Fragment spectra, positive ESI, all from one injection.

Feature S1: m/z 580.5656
93.0710/6 (C7H9+)
135.1139/4
221.1166/5
224.2366/6 (C15H30N+)
235.1338/4
236.2381/27 (C16H30N+)
237.2401/7
238.2512/6
239.2368/6 (C16H31O+)
250.2532/83 (C17H32N+)
251.1259/4
251.2569/18
252.2691/13 (C17H34N+)
264.2684/100 (C18H34N+)
265.2726/22
266.2852/5 (C18H36N+)
268.2673/12
278.2854/37 (C19H36N+)
279.2950/7
282.2811/13 (C18H36NO+)
292.2960/12
562.5577/7 (C37H72NO2+ (H2O lost))
563.5562/7
577.3746/4
577.5185/11
578.5201/12
578.5804/5
578.6595/16
Annotation: Fragments are those of a ceramide. Mass fits Cer 37:1;O2, C37H73NO3, as [M+H]+. RT = 11.8 min

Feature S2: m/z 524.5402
83.0866/3
111.1161/2
256.2630/27 (C16H34NO+)
257.2683/7
268.2999/100 (C18H38N+)
269.3051/18
270.3061/3
286.3119/6 (C18H40NO+)
506.5270/16
507.5351/4
522.5969/47
Annotation: Likely formula C34H69NO2 ([M+H]+, ion C34H70NO2+). Estimated probability 0.99. RT = 11.5 min.
Ranked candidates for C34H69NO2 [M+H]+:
- N-[(2S,3R)-3-hydroxyoctadecan-2-yl]hexadecanamide, CCCCCCCCCCCCCCCC(=O)NC(C)C(O)CCCCCCCCCCCCCCC 30%
- none of these 70%

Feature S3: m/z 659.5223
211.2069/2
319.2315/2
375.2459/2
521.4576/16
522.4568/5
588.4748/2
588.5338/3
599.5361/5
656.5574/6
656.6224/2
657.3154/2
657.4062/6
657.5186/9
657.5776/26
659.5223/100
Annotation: Not annotated. RT = 10.8 min

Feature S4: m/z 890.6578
181.0825/3
252.2662/7
264.2693/100 (C18H34N+)
265.2715/26
282.2797/19 (C18H36NO+)
283.0175/6
283.2849/4
284.2935/4
341.3059/3
518.5491/3
530.5283/16 (C36H68NO+)
531.5326/6
548.5389/52 (C36H70NO2+)
549.5444/21
550.5375/10
562.4743/3
605.5476/3
625.5176/3
627.5286/6
628.5370/5
774.5677/3
775.5379/3
872.6440/11 (C48H90NO12+ (H2O lost))
873.6369/8 (C48H89O13+ (NH3 lost))
886.6769/3
887.6426/3
887.7603/3
888.7094/7
Annotation: Likely formula C48H91NO13 ([M+H]+, ion C48H92NO13+). Likely class: Sphingolipids. Estimated probability 0.96. RT = 10.1 min

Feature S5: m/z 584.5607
95.0848/4 (C7H11+)
109.1023/5 (C8H13+)
236.2364/9 (C16H30N+)
252.2689/20 (C17H34N+)
253.2711/6
264.2696/100 (C18H34N+)
265.2676/19
270.2783/3
282.2798/63 (C18H36NO+)
283.2848/12
284.2950/13 (C18H38NO+)
285.3015/5
292.2968/3
300.2909/49 (C18H38NO2+)
301.2943/9
318.2981/17
319.3027/3
546.5280/6
548.5388/8 (C36H70NO2+ (2 H2O lost))
549.5452/7
563.4985/3
564.5285/3
566.5502/54 (C36H72NO3+ (H2O lost))
567.5544/23
568.5508/6
581.5104/8
582.5095/6
584.5591/7 (precursor)
Annotation: Best ion formula, uncertain: C36H74NO4+. Estimated probability 0.77. RT = 10.9 min

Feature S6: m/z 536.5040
81.0701/4
83.0858/4 (C6H11+)
86.0607/3
95.0847/6 (C7H11+)
97.1015/3
109.0645/2
109.1021/6 (C8H13+)
123.1166/3
137.1347/2
238.2543/3
252.2697/10 (C17H34N+)
256.2630/11 (C16H34NO+)
257.2675/3
262.2542/25 (C18H32N+)
263.2385/17 (C18H31O+)
264.2678/26 (C18H34N+)
265.2689/5
268.2678/5
280.2642/100 (C18H34NO+)
281.2669/23
282.2769/13
283.2786/4
298.2756/36 (C18H36NO2+)
299.2773/8
518.4900/8
519.4935/4
533.4565/3
536.4991/2 (precursor)
Annotation: Ion formula C34H66NO3+; adduct and structure open. Estimated probability 1.00. RT = 9.7 min

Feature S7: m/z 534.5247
111.1177/4 (C8H15+)
236.2342/5
237.1078/4
250.2533/41 (C17H32N+)
251.2520/10
252.2694/27 (C17H34N+)
255.1228/4
264.2689/100 (C18H34N+)
265.2722/29
268.2627/6 (C17H34NO+)
278.2849/10 (C19H36N+)
279.2840/5
280.2628/8 (C18H34NO+)
282.2804/72 (C18H36NO+)
283.2805/10
284.2885/4
297.2965/5
300.2903/10 (C18H38NO2+)
514.4634/7
515.4652/6
531.3048/4
531.3522/12
531.3921/8
531.4518/4
532.3953/7
532.4731/27
532.5389/4
534.5197/4 (precursor)
Annotation: [M+H-H2O]+ of Cer 35:1;O2, C35H69NO3 (rule-based lipid annotation). RT = 11.1 min

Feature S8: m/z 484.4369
85.0290/64 (C4H5O2+)
86.0322/3
95.0860/1
109.1016/2
140.0688/2
144.1029/7 (C7H14NO2+)
323.3314/2
425.3633/14 (C26H49O4+ (C3H9N lost))
426.3658/3
484.4361/100 (precursor)
Annotation: Lipid: CAR 22:0 (C29H57NO4, [M+H]+). RT = 8.4 min

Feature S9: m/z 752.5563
91.0550/3
93.0705/3
95.0859/5 (C7H11+)
107.0863/3
119.0860/6 (C9H11+)
121.1009/4 (C9H13+)
129.0553/5 (C6H9O3+)
131.0856/3
133.1008/5 (C10H13+)
147.1174/4
171.1163/4
203.1798/13 (C15H23+)
269.2276/6 (C20H29+)
294.3167/10 (C20H40N+)
295.3204/3
307.3001/12 (C21H39O+)
308.3037/3
330.2777/3
361.2735/100 (C23H37O3+)
362.2768/30
363.2884/14 (C23H39O3+)
364.2910/3
392.2921/29 (C20H43NO4P+)
393.2948/6
611.5397/8 (C41H71O3+ (C2H8NO4P lost))
612.5438/5
750.5834/4
752.5452/4
Annotation: Likely formula C43H78NO7P ([M+H]+, ion C43H79NO7P+). Likely class: Glycerophospholipids. Estimated probability 0.98. RT = 10.4 min

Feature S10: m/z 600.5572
83.0858/5 (C6H11+)
135.1174/4 (C10H15+)
209.0809/4
252.2664/12
253.2726/6
254.2483/5 (C16H32NO+)
264.2697/56 (C18H34N+)
265.2570/16
266.2596/6
270.2789/8 (C17H36NO+)
271.2883/5
282.2798/100 (C18H36NO+)
283.2812/11
300.2885/55 (C18H38NO2+)
301.2905/10
318.2988/7 (C18H40NO3+)
319.3074/5
475.3788/10
539.4405/22
540.4404/13
546.5248/7 (C36H68NO2+ (3 H2O lost))
564.5356/19 (C36H70NO3+ (2 H2O lost))
565.5407/10
582.5441/70 (C36H72NO4+ (H2O lost))
583.5491/33
584.5519/7
597.4932/4
598.5052/5
Annotation: Likely formula C36H73NO5 ([M+H]+, ion C36H74NO5+). Estimated probability 0.96. RT = 10.6 min

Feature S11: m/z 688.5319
135.1170/4
184.0736/100 (C5H15NO4P+)
185.0764/4
224.2392/3
236.2406/15
244.2284/5 (C14H30NO2+)
252.2695/18 (C17H34N+)
253.2671/4
254.2476/7 (C16H32NO+)
264.2688/83 (C18H34N+)
265.2729/17
282.2810/21 (C18H36NO+)
283.2877/4
311.2579/13 (C19H35O3+)
325.2746/24 (C20H37O3+)
327.2886/3
339.2872/9
478.4632/9 (C31H60NO2+)
490.4607/19 (C32H60NO2+ (C6H15O5P lost))
491.4662/9
492.4725/4
508.4703/10 (C32H62NO3+ (C6H13O4P lost))
509.4771/4
548.5013/5 (C35H66NO3+ (C3H9O4P lost))
550.5203/4 (C35H68NO3+ (C3H7O4P lost))
551.5049/28 (C35H67O4+ (C3H8NO3P lost))
552.5062/7
670.5289/4
Annotation: [M+H]+ of PC O-30:2, C38H74NO7P (rule-based lipid annotation). RT = 9.1 min

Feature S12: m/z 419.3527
125.0595/4 (C7H9O2+)
141.0552/5 (C7H9O3+)
146.9817/3
153.0546/100 (C8H9O3+)
154.0584/10
321.1425/5
419.3512/10 (precursor)
Annotation: Likely formula C27H46O3 ([M+H]+, ion C27H47O3+). Estimated probability 0.91. RT = 9.9 min.
Ranked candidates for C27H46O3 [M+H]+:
- CCCCCCCCCCCCCCCCCCCCC1=CC(=O)C=C(OC)C1=O (in silico) 8%
- COc1c(O)cc(O)cc1CCC(C)CCCC(C)CCCC(C)CCC=C(C)C 4%
- none of these 88%

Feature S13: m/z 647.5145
104.1083/3
109.1032/4
115.9644/19
117.9594/5
133.9755/5
142.9373/5
156.9924/14 (C5H4NO3P+•)
184.0737/100 (C5H15NO4P+)
185.0775/6
195.9210/15
197.9149/3
213.9333/20
215.9275/7
231.9417/11
233.9354/6
236.9480/15
238.9422/7
254.9602/6
264.2704/6 (C18H34N+)
369.3488/7 (C22H45N2O2+)
397.2393/4
423.2546/4
425.2665/4
453.2726/4
454.2917/4
472.3096/4
474.3069/3
632.6353/5
Annotation: [M+H]+ of SM 30:1;O2, C35H71N2O6P (rule-based lipid annotation). RT = 8.8 min

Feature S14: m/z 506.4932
95.0864/2
236.2391/2
238.2540/14 (C16H32N+)
239.2546/3
250.2533/100 (C17H32N+)
251.2560/22
252.2680/6 (C17H34N+)
264.2688/32 (C18H34N+)
265.2735/7
268.2634/13 (C17H34NO+)
269.2680/4
282.2801/4
Annotation: ceramide; Cer 33:1;O2; C33H65NO3; [M+H-H2O]+. RT = 10.4 min

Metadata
Sample origin: Homo sapiens
Instrument: maXis
Material: saliva
Time: time point 3
Extract: methanol
Study: SEED - Saliva Metabolomics
Repository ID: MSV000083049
